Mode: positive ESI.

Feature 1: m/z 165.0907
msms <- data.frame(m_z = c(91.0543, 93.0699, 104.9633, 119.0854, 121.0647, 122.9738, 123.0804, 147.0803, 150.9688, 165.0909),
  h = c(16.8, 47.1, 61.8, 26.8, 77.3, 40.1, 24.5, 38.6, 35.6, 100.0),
  annotation = c("C7H7+", "C7H9+", NA, "C9H11+", "C8H9O+", NA, "C8H11O+", "C10H11O+", NA, "C10H13O2+ precursor"))
Assignment: Ion formula C10H13O2+; adduct and structure open. May be an in-source fragment. Confidence 0.99. It comes off at 12.4 min.

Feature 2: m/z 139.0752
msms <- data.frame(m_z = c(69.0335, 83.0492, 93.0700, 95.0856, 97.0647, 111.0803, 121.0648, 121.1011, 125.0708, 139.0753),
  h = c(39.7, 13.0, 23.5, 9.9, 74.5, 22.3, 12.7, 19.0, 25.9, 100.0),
  annotation = c("C4H5O+", "C5H7O+", "C7H9+", "C7H11+", "C6H9O+", "C7H11O+", "C8H9O+", NA, NA, "C8H11O2+ precursor"))
Assignment: Ion C8H11O2+, likely [M+H]+ of C8H10O2; structure open. Confidence 0.93. It comes off at 12.5 min.

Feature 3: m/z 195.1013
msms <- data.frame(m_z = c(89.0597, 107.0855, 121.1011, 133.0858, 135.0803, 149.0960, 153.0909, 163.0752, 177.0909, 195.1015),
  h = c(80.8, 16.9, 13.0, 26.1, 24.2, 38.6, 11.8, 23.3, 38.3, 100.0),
  annotation = c(NA, "C8H11+", "C9H13+", NA, "C9H11O+", "C10H13O+", "C9H13O2+", "C10H11O2+", "C11H13O2+", "C11H15O3+ precursor"))
Assignment: Ion formula C11H15O3+; adduct and structure open. Confidence 1.00. It comes off at 12.5 min.

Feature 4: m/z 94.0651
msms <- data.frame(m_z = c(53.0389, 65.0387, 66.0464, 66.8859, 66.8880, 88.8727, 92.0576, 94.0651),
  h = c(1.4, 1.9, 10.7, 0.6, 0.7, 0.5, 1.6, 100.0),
  annotation = c("C4H5+", "C5H5+", NA, NA, NA, NA, NA, NA))
Assignment: Ion formula C6H8N+; adduct and structure open. Confidence 1.00. It comes off at 12.5 min.

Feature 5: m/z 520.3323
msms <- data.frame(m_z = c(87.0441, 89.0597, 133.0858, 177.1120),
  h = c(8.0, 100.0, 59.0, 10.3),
  annotation = c("C4H7O2+", "C4H9O2+ from *CCOCCO", "C6H13O3+ from *CCOCCOCCO", "C8H17O4+ from *CCOCCOCCOCCO"))
Assignment: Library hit: undecaethylene glycol; C22H46O12; [M+NH4]+; OCCOCCOCCOCCOCCOCCOCCOCCOCCOCCOCCO. It comes off at 12.6 min.

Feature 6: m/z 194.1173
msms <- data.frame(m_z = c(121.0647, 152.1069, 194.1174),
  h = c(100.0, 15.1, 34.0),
  annotation = c("C8H9O+", "C9H14NO+", "C11H16NO2+ precursor"))
Assignment: Ion C11H16NO2+, likely [M+H]+ of C11H15NO2; structure open. Confidence 0.92. It comes off at 12.6 min.
Ranked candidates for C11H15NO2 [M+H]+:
  N-ethyl-2-(4-methoxyphenyl)acetamide, CCNC(=O)Cc1ccc(OC)cc1, p=0.25
  2-(4-methoxyphenyl)-N,N-dimethylacetamide, COc1ccc(CC(=O)N(C)C)cc1, p=0.04
  something else, p=0.71

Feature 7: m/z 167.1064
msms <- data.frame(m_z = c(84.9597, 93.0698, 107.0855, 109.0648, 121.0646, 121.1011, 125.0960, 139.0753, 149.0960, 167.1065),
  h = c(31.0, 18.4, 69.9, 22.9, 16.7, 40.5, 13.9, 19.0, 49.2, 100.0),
  annotation = c(NA, "C7H9+", "C8H11+", "C7H9O+", "C8H9O+", "C9H13+", "C8H13O+", "C8H11O2+", "C10H13O+", "C10H15O2+ precursor"))
Assignment: Ion formula C10H15O2+; adduct and structure open. Confidence 1.00. It comes off at 12.6 min.

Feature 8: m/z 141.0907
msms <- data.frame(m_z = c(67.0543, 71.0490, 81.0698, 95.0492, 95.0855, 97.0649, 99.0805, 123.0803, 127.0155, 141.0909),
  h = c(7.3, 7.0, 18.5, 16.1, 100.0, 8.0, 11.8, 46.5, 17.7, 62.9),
  annotation = c("C5H7+", "C4H7O+", "C6H9+", "C6H7O+", "C7H11+", "C6H9O+", "C6H11O+", "C8H11O+", NA, "C8H13O2+ precursor"))
Assignment: Ion formula C8H13O2+; adduct and structure open. Confidence 1.00. It comes off at 12.6 min.

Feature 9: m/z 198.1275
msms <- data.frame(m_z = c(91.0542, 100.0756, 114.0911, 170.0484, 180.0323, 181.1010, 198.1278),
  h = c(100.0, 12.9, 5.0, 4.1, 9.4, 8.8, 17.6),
  annotation = c("C7H7+", NA, NA, NA, NA, "C14H13+", "C14H16N+ precursor"))
Assignment: Ion formula C14H16N+; adduct and structure open. Likely class: Benzene and substituted derivatives. Confidence 1.00. It comes off at 12.7 min.

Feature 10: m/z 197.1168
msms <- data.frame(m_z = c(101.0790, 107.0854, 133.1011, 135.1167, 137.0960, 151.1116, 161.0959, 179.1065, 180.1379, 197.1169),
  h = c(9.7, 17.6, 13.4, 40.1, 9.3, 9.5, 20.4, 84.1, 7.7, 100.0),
  annotation = c(NA, "C8H11+", "C10H13+", "C10H15+", "C9H13O+", "C10H15O+", "C11H13O+", "C11H15O2+", NA, "C11H17O3+ precursor"))
Assignment: C11H16O3, seen as [M+H]+. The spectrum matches Loliolide, CC1(C)CC(O)CC2(C)OC(=O)C=C12 (MSI level 2). It comes off at 12.7 min.

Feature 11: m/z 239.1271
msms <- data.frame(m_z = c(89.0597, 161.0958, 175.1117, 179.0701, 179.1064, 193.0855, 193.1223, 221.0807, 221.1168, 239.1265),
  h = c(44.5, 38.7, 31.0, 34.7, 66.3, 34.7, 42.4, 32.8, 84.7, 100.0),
  annotation = c("C4H9O2+", "C11H13O+", "C12H15O+", "C10H11O3+", "C11H15O2+", "C11H13O3+", "C12H17O2+", NA, "C13H17O3+", "C13H19O4+ precursor"))
Assignment: Ion C13H19O4+, likely [M+H]+ of C13H18O4; structure open. Confidence 0.94. It comes off at 12.7 min.

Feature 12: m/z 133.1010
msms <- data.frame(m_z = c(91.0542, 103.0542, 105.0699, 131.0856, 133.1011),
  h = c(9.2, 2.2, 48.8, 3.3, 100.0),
  annotation = c("C7H7+", "C8H7+", "C8H9+", NA, "C10H13+ precursor"))
Assignment: Ion formula C10H13+; adduct and structure open. May be an in-source fragment. Confidence 1.00. It comes off at 12.8 min.

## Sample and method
Acquired on: Q Exactive HF
Sample metadata: setting: river, Luxembourg monitoring; extract: solid-phase extraction (HLB disk), acetonitrile/water 10:90; material: river surface water; method: LC-HRMS Q Exactive HF, positive mode
Project: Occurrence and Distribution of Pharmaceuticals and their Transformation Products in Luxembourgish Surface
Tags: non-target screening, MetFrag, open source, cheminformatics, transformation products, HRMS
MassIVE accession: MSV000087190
